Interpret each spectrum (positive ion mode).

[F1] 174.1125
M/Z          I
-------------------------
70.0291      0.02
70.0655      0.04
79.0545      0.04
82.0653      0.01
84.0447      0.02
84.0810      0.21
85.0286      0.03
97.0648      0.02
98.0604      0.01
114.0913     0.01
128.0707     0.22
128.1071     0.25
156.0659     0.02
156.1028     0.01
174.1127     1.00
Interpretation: Fragment formulas: 128.1071 C7H14NO+, 128.0707 C6H10NO2+, 84.0810 C5H10N+, 70.0655 C4H8N+. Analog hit: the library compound | CC(O)CNC(C)C(=O)O | [M+H]+ | delta +26.0157 | +C2H2. (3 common, 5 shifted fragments) Likely C8H15NO3, observed as [M+H]+. The formula is firmer than the structure. Observed at 67 s.

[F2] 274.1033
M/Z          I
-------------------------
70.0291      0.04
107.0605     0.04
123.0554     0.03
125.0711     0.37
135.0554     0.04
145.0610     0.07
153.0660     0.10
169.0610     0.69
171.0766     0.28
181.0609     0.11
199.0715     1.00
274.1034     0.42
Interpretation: Fragment formulas: 199.0715 C8H11N2O4+, 169.0610 C7H9N2O3+. C10H16N3O6+; most likely C10H15N3O6 as [M+H]+. No structure assigned. Likely class: Carboxylic acids and derivatives. (p = 0.86). Observed at 93 s.

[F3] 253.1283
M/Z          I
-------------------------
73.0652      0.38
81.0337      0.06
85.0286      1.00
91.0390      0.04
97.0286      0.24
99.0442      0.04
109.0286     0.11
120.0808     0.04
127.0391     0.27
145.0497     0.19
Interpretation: Fragment formulas: 85.0286 C4H5O2+, 73.0652 C4H9O+. C10H21O7+; most likely C10H20O7 as [M+H]+. No structure assigned. (p = 0.98). Observed at 77 s.

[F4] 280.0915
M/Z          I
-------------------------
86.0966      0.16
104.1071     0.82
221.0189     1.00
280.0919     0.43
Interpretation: Fragments: 221.0189 C5H11NaO6P+, 104.1071 C5H14NO+. [M+Na]+ of C8H20NO6P: Glycero-3-phosphocholine, C[N+](C)(C)CCOP(=O)([O-])OCC(O)CO. Likely class: Glycerophospholipids. (p = 0.98). Observed at 67 s.
Candidates for C8H20NO6P [M+Na]+, with the chance of each: 0.98 Glycero-3-phosphocholine, C[N+](C)(C)CCOP(=O)([O-])OCC(O)CO; 0.02 not listed

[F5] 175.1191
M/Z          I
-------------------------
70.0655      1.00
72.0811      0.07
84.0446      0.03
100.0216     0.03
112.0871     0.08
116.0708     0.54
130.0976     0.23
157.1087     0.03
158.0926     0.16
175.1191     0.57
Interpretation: Main product ions: 158.0926 C6H12N3O2+, 130.0976 C5H12N3O+, 116.0708 C5H10NO2+, 112.0871 C5H10N3+, 72.0811 C4H10N+, 70.0655 C4H8N+. The ion is C6H15N4O2+. (p = 1.00). Observed at 87 s.

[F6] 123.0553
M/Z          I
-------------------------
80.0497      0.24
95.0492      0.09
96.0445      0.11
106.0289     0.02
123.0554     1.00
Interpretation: Fragments: 106.0289 C6H4NO+, 96.0445 C5H6NO+, 80.0497 C5H6N+. The ion is C6H7N2O+. (p = 1.00). Observed at 72 s.

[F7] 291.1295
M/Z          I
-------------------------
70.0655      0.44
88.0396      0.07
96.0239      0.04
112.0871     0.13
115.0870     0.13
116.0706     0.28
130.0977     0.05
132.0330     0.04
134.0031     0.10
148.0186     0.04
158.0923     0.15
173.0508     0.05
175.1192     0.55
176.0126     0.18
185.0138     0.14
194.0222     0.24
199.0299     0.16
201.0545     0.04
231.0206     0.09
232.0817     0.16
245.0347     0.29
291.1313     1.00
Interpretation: C10H19N4O6+; most likely C10H18N4O6 as [M+H]+. No structure assigned. Likely class: Carboxylic acids and derivatives. (p = 0.94). Observed at 87 s.
Candidates for C10H18N4O6 [M+H]+, with the chance of each: 0.11 N=C(N)NCCCC(NC(=O)CC(O)C(=O)O)C(=O)O; 0.06 Argininosuccinic acid, N=C(NCCCC(N)C(=O)O)NC(CC(=O)O)C(=O)O; 0.83 not listed

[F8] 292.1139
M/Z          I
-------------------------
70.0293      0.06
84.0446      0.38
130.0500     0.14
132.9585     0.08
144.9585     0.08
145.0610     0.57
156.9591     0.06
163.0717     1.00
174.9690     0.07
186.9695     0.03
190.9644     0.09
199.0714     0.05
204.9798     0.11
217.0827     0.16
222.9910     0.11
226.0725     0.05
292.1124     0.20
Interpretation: The ion is C10H18N3O7+. This ion alone may not settle the call. (p = 0.95). Observed at 92 s.

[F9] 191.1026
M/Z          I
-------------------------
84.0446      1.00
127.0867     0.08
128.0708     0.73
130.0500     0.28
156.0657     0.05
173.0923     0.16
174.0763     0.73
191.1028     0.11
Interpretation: Main product ions: 174.0763 C7H12NO4+, 84.0446 C4H6NO+. C7H15N2O4+; most likely C7H14N2O4 as [M+H]+. No structure assigned. Likely class: Carboxylic acids and derivatives. (p = 0.99). Observed at 68 s.
Candidates for C7H14N2O4 [M+H]+, with the chance of each: 0.41 n5-(2-hydroxyethyl)-l-glutamine, NC(CCC(=O)NCCO)C(=O)O; 0.59 not listed

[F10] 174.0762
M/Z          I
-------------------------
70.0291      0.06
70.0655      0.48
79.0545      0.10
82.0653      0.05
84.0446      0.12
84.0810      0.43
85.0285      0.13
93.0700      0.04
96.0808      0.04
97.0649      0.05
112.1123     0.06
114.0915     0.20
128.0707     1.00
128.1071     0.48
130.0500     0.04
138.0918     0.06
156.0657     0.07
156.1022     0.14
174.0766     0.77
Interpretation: Assigned ions: 128.0707 C6H10NO2+, 85.0285 C4H5O2+, 84.0810 C5H10N+, 70.0655 C4H8N+. The ion is C7H12NO4+. (p = 1.00). Observed at 68 s.

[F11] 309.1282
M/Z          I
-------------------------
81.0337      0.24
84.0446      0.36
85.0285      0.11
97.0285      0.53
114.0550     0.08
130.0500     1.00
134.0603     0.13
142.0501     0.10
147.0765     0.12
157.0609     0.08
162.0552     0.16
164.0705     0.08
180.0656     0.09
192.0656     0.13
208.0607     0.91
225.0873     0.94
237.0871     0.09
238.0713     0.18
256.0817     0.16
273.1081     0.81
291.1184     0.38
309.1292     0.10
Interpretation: Fragment formulas: 291.1184 C11H19N2O7+, 273.1081 C11H17N2O6+, 225.0873 C10H13N2O4+, 208.0607 C10H10NO4+, 130.0500 C5H8NO3+, 97.0285 C5H5O2+. C11H21N2O8+; most likely C11H20N2O8 as [M+H]+. No structure assigned. (p = 1.00). Observed at 68 s.
Candidates for C11H20N2O8 [M+H]+, with the chance of each: 0.45 NC(=O)CCC(NCC(=O)C(O)C(O)C(O)CO)C(=O)O; 0.03 NC(=O)CCC(NC(C=O)C(O)C(O)C(O)CO)C(=O)O (in silico); 0.52 not listed

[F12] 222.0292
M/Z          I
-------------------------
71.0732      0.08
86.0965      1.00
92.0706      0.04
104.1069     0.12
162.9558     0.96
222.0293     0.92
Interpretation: Fragments: 162.9558 C2H5KO4P+, 104.1069 C5H14NO+, 86.0965 C5H12N+. [M+K]+ of C5H14NO4P: Phosphocholine, C[N+](C)(C)CCOP(=O)([O-])O. (p = 0.92). Observed at 66 s.
Candidates for C5H14NO4P [M+K]+, with the chance of each: 0.92 Phosphocholine, C[N+](C)(C)CCOP(=O)([O-])O; 0.08 not listed

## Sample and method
Species: Solanum lycopersicum
Mass spectrometer: Q Exactive
Preparation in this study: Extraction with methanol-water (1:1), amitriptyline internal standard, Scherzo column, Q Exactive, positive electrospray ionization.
Extract: methanol-water (1:1)
Material: Seedling
Time: 24h
Method: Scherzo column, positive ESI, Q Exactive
Title: Tomato Endophyte Positive Mode
